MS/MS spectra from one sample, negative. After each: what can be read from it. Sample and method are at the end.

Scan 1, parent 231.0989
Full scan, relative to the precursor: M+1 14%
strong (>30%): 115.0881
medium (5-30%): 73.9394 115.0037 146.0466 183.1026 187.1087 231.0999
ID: Assigned ions: 146.0466 C5H8NO4-, 115.0881 C5H11N2O-, 115.0037 C4H3O4-. Likely formula C9H16N2O5 ([M-H]-, ion C9H15N2O5-). tR 701 s. Energy setting: 77.
Chance of each structure for C9H16N2O5 [M-H]-: 0.48 H-val-asp-oh, CC(C)C(N)C(=O)NC(CC(=O)O)C(=O)O; 0.52 other

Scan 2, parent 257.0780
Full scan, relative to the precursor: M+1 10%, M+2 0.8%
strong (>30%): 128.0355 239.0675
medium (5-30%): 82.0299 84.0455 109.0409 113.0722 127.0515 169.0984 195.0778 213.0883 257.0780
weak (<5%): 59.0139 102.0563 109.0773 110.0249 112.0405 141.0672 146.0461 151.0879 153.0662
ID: Main product ions: 239.0675 C10H11N2O5-, 213.0883 C9H13N2O4-, 169.0984 C8H13N2O2-, 128.0355 C5H6NO3-, 127.0515 C5H7N2O2-, 82.0299 C4H4NO-. The ion is C10H13N2O6-. tR 702 s. Energy setting: 77.

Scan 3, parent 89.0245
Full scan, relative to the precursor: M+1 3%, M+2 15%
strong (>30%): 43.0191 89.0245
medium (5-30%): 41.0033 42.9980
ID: Main product ions: 43.0191 C2H3O-, 41.0033 C2HO-. The ion is C3H5O3-. tR 703 s. Energy setting: 77.

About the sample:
Species: Escherichia coli
MS platform: Thermo Orbitrap Exploris 240
Time: 4 h
Material: bacterial cell pellet
Treatment: untreated growth control
Strain: clinical isolate
Title: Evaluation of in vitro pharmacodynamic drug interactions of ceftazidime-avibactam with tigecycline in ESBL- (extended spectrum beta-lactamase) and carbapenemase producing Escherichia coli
